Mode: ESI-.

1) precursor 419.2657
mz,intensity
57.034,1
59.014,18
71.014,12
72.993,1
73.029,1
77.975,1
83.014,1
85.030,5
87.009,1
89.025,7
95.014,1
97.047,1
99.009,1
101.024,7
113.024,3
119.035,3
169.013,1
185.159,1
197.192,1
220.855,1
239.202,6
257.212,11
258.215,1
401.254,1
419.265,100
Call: C21H39O8-; most likely C21H40O8 as [M-H]-. No structure assigned. (p = 0.97). CE 27.5.
Assigned peaks: 57.034 C3H5O-; 59.014 C2H3O2-; 71.014 C3H3O2-; 72.993 C2HO3-; 73.029 C3H5O2-; 83.014 C4H3O2-; 85.030 C4H5O2-; 87.009 C3H3O3-; 89.025 C3H5O3-; 95.014 C5H3O2-; 99.009 C4H3O3-; 101.024 C4H5O3-; 113.024 C5H5O3-; 119.035 C4H7O4-; 197.192 C13H25O-; 239.202 C15H27O2-; 257.212 C15H29O3-; 419.265 C21H39O8- (precursor)
Chance of each structure for C21H40O8 [M-H]-: O=C(O)CCCCCCCCCCCCCCOC1OC(CO)C(O)C(O)C1O (in silico), p=0.15; other, p=0.85

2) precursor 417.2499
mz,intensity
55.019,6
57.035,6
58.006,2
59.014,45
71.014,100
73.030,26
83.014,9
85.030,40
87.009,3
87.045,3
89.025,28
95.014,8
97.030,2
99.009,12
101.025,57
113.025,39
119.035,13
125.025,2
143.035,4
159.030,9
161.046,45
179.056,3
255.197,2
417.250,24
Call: C21H37O8-; most likely C21H38O8 as [M-H]-. No structure assigned. (p = 0.98). CE 27.5.
Assigned peaks: 55.019 C3H3O-; 57.035 C3H5O-; 59.014 C2H3O2-; 71.014 C3H3O2-; 73.030 C3H5O2-; 83.014 C4H3O2-; 85.030 C4H5O2-; 89.025 C3H5O3-; 95.014 C5H3O2-; 99.009 C4H3O3-; 101.025 C4H5O3-; 113.025 C5H5O3-; 119.035 C4H7O4-; 143.035 C6H7O4-; 159.030 C6H7O5-; 161.046 C6H9O5-; 417.250 C21H37O8- (precursor)

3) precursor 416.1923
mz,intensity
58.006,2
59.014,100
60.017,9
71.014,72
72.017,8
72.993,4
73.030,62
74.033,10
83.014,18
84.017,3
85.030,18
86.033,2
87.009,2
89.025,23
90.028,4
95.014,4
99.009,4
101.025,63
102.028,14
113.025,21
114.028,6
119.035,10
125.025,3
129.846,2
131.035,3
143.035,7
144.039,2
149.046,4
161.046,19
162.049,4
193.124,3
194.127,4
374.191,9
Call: The ion is C19H30NO9-. (p = 0.98). CE 27.5.
Assigned peaks: 59.014 C2H3O2-; 71.014 C3H3O2-; 72.993 C2HO3-; 73.030 C3H5O2-; 83.014 C4H3O2-; 85.030 C4H5O2-; 89.025 C3H5O3-; 101.025 C4H5O3-; 113.025 C5H5O3-; 119.035 C4H7O4-; 143.035 C6H7O4-; 161.046 C6H9O5-

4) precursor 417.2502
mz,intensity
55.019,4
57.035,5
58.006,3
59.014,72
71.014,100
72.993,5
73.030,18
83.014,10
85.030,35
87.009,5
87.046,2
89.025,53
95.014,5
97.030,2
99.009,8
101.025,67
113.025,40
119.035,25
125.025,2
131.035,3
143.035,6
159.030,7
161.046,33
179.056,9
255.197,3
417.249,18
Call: C21H37O8-; most likely C21H38O8 as [M-H]-. No structure assigned. (p = 0.98). CE 27.5.
Assigned peaks: 55.019 C3H3O-; 57.035 C3H5O-; 59.014 C2H3O2-; 71.014 C3H3O2-; 72.993 C2HO3-; 73.030 C3H5O2-; 83.014 C4H3O2-; 85.030 C4H5O2-; 87.009 C3H3O3-; 89.025 C3H5O3-; 95.014 C5H3O2-; 99.009 C4H3O3-; 101.025 C4H5O3-; 113.025 C5H5O3-; 119.035 C4H7O4-; 143.035 C6H7O4-; 159.030 C6H7O5-; 161.046 C6H9O5-; 179.056 C6H11O6-; 417.249 C21H37O8- (precursor)

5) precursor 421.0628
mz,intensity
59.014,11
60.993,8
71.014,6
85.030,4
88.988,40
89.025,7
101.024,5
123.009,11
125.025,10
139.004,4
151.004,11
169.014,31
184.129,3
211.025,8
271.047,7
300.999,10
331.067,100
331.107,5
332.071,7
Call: Formula C15H18O14 ([M-H]-), rings plus double bonds: 7. No structure assigned. CE 27.5.
Assigned peaks: 59.014 C2H3O2-; 60.993 CHO3-; 71.014 C3H3O2-; 88.988 C2HO4-; 89.025 C3H5O3-; 101.024 C4H5O3-; 125.025 C6H5O3-; 169.014 C7H5O5-; 211.025 C9H7O6-; 271.047 C11H11O8-; 331.067 C13H15O10-

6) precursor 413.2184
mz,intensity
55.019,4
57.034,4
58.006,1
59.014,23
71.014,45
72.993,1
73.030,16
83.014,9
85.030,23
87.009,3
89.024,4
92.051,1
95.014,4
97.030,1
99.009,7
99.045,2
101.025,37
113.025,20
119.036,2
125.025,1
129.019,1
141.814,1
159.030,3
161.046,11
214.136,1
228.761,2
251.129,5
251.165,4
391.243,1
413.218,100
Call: C21H33O8-; most likely C21H34O8 as [M-H]-. No structure assigned. (p = 0.98). CE 27.5.
Assigned peaks: 55.019 C3H3O-; 57.034 C3H5O-; 59.014 C2H3O2-; 71.014 C3H3O2-; 73.030 C3H5O2-; 83.014 C4H3O2-; 85.030 C4H5O2-; 87.009 C3H3O3-; 89.024 C3H5O3-; 95.014 C5H3O2-; 99.009 C4H3O3-; 101.025 C4H5O3-; 113.025 C5H5O3-; 159.030 C6H7O5-; 161.046 C6H9O5-; 251.129 C14H19O4-; 251.165 C15H23O3-; 413.218 C21H33O8- (precursor)

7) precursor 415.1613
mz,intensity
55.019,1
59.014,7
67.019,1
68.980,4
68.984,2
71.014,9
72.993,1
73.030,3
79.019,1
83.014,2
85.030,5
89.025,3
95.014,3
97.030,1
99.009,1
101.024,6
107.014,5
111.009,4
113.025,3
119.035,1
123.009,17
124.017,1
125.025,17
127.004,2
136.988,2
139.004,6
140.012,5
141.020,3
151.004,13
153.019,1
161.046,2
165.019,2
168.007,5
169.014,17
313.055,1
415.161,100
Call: C19H27O10-; most likely C19H28O10 as [M-H]-. No structure assigned. (p = 0.99). CE 27.5.
Assigned peaks: 55.019 C3H3O-; 59.014 C2H3O2-; 67.019 C4H3O-; 71.014 C3H3O2-; 72.993 C2HO3-; 73.030 C3H5O2-; 79.019 C5H3O-; 83.014 C4H3O2-; 85.030 C4H5O2-; 89.025 C3H5O3-; 95.014 C5H3O2-; 97.030 C5H5O2-; 99.009 C4H3O3-; 101.024 C4H5O3-; 111.009 C5H3O3-; 113.025 C5H5O3-; 119.035 C4H7O4-; 125.025 C6H5O3-; 127.004 C5H3O4-; 140.012 C6H4O4-•; 141.020 C6H5O4-; 153.019 C7H5O4-; 161.046 C6H9O5-; 165.019 C8H5O4-; 168.007 C7H4O5-•; 169.014 C7H5O5-; 415.161 C19H27O10- (precursor)
Chance of each structure for C19H28O10 [M-H]-: CCCCCCOC1OC(COC(=O)c2cc(O)c(O)c(O)c2)C(O)C(O)C1O (in silico), p=0.09; CCCCCCOC1OC(CO)C(O)C(O)C1OC(=O)c1cc(O)c(O)c(O)c1 (in silico), p=0.03; other, p=0.88

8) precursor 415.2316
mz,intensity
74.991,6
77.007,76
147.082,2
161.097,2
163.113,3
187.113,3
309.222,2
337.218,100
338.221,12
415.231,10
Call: The ion is C25H35O3S-. (p = 0.92). CE 27.5.
Assigned peaks: 74.991 C2H3OS-; 77.007 C2H5OS-; 337.218 C23H29O2-; 415.231 C25H35O3S- (precursor)

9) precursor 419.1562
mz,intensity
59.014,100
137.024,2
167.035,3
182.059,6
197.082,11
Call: The ion is C18H27O11-. (p = 1.00). CE 27.5.
Assigned peaks: 59.014 C2H3O2-; 197.082 C10H13O4-

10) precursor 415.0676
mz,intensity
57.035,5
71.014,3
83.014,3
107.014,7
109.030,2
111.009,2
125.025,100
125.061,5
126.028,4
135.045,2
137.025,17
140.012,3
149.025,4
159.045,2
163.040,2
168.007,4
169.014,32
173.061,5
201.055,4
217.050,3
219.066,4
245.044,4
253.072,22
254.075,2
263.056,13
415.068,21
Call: C20H15O10-; most likely C20H16O10 as [M-H]-. No structure assigned. (p = 0.94). CE 27.5.
Assigned peaks: 57.035 C3H5O-; 125.025 C6H5O3-; 137.025 C7H5O3-; 169.014 C7H5O5-; 173.061 C11H9O2-; 219.066 C12H11O4-; 263.056 C13H11O6-; 415.068 C20H15O10- (precursor)

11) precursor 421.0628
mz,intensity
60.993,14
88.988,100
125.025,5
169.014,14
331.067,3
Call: Best ion formula, uncertain: C15H17O14-. (p = 0.50). CE 27.5.
Assigned peaks: 60.993 CHO3-; 88.988 C2HO4-; 125.025 C6H5O3-; 169.014 C7H5O5-

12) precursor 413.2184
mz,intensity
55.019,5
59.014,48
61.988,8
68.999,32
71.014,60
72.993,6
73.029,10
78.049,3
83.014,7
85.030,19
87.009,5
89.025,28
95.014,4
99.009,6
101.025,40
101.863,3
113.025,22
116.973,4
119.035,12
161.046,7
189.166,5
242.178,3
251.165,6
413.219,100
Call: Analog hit: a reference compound | CC(=CCC(COC1OC(CO)C(O)C(O)C1O)C(C)C(=O)O)CC1CC(C)C(=O)O1 | [M-H]- | delta -31.9898 | -O2. Formula C21H34O8, [M-H]-. Probably two oxygens fewer; the site is not known. The link is tentative. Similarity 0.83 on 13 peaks. CE 27.5.
Assigned peaks: 55.019 C3H3O-; 59.014 C2H3O2-; 71.014 C3H3O2-; 72.993 C2HO3-; 73.029 C3H5O2-; 83.014 C4H3O2-; 85.030 C4H5O2-; 87.009 C3H3O3-; 89.025 C3H5O3-; 95.014 C5H3O2-; 101.025 C4H5O3-; 113.025 C5H5O3-; 119.035 C4H7O4-; 189.166 C14H21-; 413.219 C21H33O8- (precursor)

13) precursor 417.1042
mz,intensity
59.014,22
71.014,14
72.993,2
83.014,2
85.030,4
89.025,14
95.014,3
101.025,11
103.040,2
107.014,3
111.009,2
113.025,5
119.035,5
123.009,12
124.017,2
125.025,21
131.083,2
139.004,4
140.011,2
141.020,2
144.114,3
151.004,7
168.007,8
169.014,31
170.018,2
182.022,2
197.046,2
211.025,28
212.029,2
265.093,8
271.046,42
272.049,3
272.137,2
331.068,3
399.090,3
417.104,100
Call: C17H21O12-; most likely C17H22O12 as [M-H]-. No structure assigned. (p = 0.99). CE 27.5.
Assigned peaks: 59.014 C2H3O2-; 71.014 C3H3O2-; 85.030 C4H5O2-; 89.025 C3H5O3-; 95.014 C5H3O2-; 101.025 C4H5O3-; 103.040 C4H7O3-; 111.009 C5H3O3-; 113.025 C5H5O3-; 119.035 C4H7O4-; 125.025 C6H5O3-; 168.007 C7H4O5-•; 169.014 C7H5O5-; 197.046 C9H9O5-; 211.025 C9H7O6-; 265.093 C10H17O8-; 271.046 C11H11O8-; 331.068 C13H15O10-; 417.104 C17H21O12- (precursor)
Chance of each structure for C17H22O12 [M-H]-: CC(C)(OC1OC(COC(=O)c2cc(O)c(O)c(O)c2)C(O)C(O)C1O)C(=O)O (in silico), p=0.18; other, p=0.82

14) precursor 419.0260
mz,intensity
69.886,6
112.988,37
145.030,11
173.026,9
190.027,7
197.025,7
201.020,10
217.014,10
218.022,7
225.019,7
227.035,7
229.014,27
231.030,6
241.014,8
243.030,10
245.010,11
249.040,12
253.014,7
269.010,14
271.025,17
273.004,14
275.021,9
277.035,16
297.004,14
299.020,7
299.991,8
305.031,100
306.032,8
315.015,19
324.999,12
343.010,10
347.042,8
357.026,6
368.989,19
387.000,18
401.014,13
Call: The ion is C18H11O12-. (p = 1.00). CE 27.5.
Assigned peaks: 112.988 C4HO4-; 145.030 C9H5O2-; 227.035 C13H7O4-; 231.030 C12H7O5-; 243.030 C13H7O5-; 305.031 C14H9O8-; 347.042 C16H11O9-; 357.026 C17H9O9-

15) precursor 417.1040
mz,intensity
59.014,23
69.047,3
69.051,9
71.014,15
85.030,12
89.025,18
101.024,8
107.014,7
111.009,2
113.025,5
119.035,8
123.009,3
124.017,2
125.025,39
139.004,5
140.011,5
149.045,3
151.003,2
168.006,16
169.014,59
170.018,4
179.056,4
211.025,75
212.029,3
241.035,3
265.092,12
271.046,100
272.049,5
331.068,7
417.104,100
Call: C17H21O12-; most likely C17H22O12 as [M-H]-. No structure assigned. (p = 0.98). CE 27.5.
Assigned peaks: 59.014 C2H3O2-; 71.014 C3H3O2-; 85.030 C4H5O2-; 89.025 C3H5O3-; 101.024 C4H5O3-; 113.025 C5H5O3-; 119.035 C4H7O4-; 125.025 C6H5O3-; 168.006 C7H4O5-•; 169.014 C7H5O5-; 179.056 C6H11O6-; 211.025 C9H7O6-; 265.092 C10H17O8-; 271.046 C11H11O8-; 331.068 C13H15O10-; 417.104 C17H21O12- (precursor)
Chance of each structure for C17H22O12 [M-H]-: CC(C)(OC1OC(COC(=O)c2cc(O)c(O)c(O)c2)C(O)C(O)C1O)C(=O)O (in silico), p=0.18; other, p=0.82

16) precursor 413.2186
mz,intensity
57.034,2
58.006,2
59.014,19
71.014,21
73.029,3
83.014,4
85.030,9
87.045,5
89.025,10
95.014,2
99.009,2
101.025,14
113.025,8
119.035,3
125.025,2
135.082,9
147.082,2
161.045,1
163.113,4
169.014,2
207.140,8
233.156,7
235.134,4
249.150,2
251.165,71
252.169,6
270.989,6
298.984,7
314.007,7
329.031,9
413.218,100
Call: C21H33O8-; most likely C21H34O8 as [M-H]-. No structure assigned. Likely class: Prenol lipids. (p = 0.95). CE 27.5.
Assigned peaks: 59.014 C2H3O2-; 71.014 C3H3O2-; 73.029 C3H5O2-; 83.014 C4H3O2-; 85.030 C4H5O2-; 87.045 C4H7O2-; 89.025 C3H5O3-; 101.025 C4H5O3-; 113.025 C5H5O3-; 119.035 C4H7O4-; 135.082 C9H11O-; 163.113 C11H15O-; 207.140 C13H19O2-; 233.156 C15H21O2-; 235.134 C14H19O3-; 251.165 C15H23O3-; 413.218 C21H33O8- (precursor)

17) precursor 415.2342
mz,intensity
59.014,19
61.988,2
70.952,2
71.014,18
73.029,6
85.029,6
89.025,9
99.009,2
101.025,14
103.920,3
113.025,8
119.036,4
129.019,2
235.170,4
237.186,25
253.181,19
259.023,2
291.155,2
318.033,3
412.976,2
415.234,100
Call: C21H35O8-; most likely C21H36O8 as [M-H]-. No structure assigned. Likely class: Prenol lipids. (p = 0.96). CE 27.5.
Assigned peaks: 59.014 C2H3O2-; 71.014 C3H3O2-; 73.029 C3H5O2-; 85.029 C4H5O2-; 89.025 C3H5O3-; 99.009 C4H3O3-; 101.025 C4H5O3-; 113.025 C5H5O3-; 119.036 C4H7O4-; 129.019 C5H5O4-; 235.170 C15H23O2-; 237.186 C15H25O2-; 253.181 C15H25O3-; 415.234 C21H35O8- (precursor)

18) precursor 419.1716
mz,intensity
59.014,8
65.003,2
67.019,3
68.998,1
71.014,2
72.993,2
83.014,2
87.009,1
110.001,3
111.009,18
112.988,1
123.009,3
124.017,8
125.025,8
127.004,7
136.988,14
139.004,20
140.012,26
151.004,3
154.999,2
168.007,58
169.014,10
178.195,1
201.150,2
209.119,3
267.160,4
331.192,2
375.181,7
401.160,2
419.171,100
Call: C22H27O8-; most likely C22H28O8 as [M-H]-. No structure assigned. (p = 0.98). CE 27.5.
Assigned peaks: 59.014 C2H3O2-; 67.019 C4H3O-; 72.993 C2HO3-; 111.009 C5H3O3-; 124.017 C6H4O3-•; 125.025 C6H5O3-; 127.004 C5H3O4-; 140.012 C6H4O4-•; 168.007 C7H4O5-•; 169.014 C7H5O5-; 209.119 C12H17O3-; 267.160 C15H23O4-; 331.192 C20H27O4-; 375.181 C21H27O6-; 401.160 C22H25O7-; 419.171 C22H27O8- (precursor)

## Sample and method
Study organism: Persicaria chinensis
MS platform: Q Exactive
Study: Reference metabolome of Persicaria chinensis, several tissues, redundant spectra removed
